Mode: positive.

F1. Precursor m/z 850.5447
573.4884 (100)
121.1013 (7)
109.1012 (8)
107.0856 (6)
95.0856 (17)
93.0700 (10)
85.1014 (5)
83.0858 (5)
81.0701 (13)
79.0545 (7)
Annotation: Fragments are those of a phosphatidylinositol. Mass fits PI 34:3, C43H77O13P, as [M+NH4]+. Eluted at 5.3 min.
Peak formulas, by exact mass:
  573.4884 C37H65O4+
  121.1013 C9H13+
  109.1012 C8H13+
  107.0856 C8H11+
  95.0856 C7H11+
  93.0700 C7H9+
  85.1014 C6H13+
  83.0858 C6H11+
  81.0701 C6H9+
  79.0545 C6H7+

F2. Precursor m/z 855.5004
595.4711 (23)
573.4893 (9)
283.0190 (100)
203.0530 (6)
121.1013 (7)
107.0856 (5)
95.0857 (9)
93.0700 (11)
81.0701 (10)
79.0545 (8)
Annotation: [M+Na]+ of PI 34:3, C43H77O13P. Another ion of the same compound would help confirm this. Estimated probability 0.92. Eluted at 5.3 min.
Peak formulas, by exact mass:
  573.4893 C37H65O4+
  283.0190 C6H13NaO9P+
  203.0530 C6H12NaO6+
  121.1013 C9H13+
  107.0856 C8H11+
  95.0857 C7H11+
  93.0700 C7H9+
  81.0701 C6H9+
  79.0545 C6H7+

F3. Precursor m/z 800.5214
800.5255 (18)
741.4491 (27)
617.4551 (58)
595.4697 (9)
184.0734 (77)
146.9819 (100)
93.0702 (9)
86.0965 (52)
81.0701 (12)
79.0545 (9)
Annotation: Ion C44H76NNaO8P+, likely [M+Na]+ of C44H76NO8P; structure open. Estimated probability 0.94. Eluted at 5.3 min.
Peak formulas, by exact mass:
  800.5255 precursor
  741.4491 C41H67NaO8P+ loss of C3H9N
  146.9819 C2H5NaO4P+
  93.0702 C7H9+
  86.0965 C5H12N+
  81.0701 C6H9+
  79.0545 C6H7+

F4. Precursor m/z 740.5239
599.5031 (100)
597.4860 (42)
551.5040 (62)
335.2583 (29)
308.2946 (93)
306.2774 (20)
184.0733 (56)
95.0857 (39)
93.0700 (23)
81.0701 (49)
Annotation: The ion is best explained as C41H75NO8P+. Eluted at 5.3 min.
Peak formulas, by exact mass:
  599.5031 C39H67O4+ loss of C2H8NO4P
  597.4860 C32H70O7P+ loss of C9H5NO
  551.5040 C35H67O4+ loss of C6H8NO4P
  335.2583 C21H35O3+
  308.2946 C20H38NO+
  184.0733 C5H15NO4P+
  95.0857 C7H11+
  93.0700 C7H9+
  81.0701 C6H9+

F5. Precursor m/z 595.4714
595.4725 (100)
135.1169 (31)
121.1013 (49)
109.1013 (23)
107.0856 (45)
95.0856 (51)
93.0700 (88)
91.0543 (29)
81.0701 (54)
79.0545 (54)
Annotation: Composition C39H63O4+; not identified further. Estimated probability 1.00. Eluted at 5.3 min.
Peak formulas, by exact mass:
  595.4725 precursor
  135.1169 C10H15+
  121.1013 C9H13+
  109.1013 C8H13+
  107.0856 C8H11+
  95.0856 C7H11+
  93.0700 C7H9+
  91.0543 C7H7+
  81.0701 C6H9+
  79.0545 C6H7+

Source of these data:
Sample origin: Cucumis melo
Instrument: Q Exactive
Preparation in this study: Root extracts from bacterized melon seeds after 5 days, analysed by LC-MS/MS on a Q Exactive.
Material: seed root
Setting: root position: extremo
Time: 5 days
Treatment: uninoculated control
Data set: Bacterized roots 3
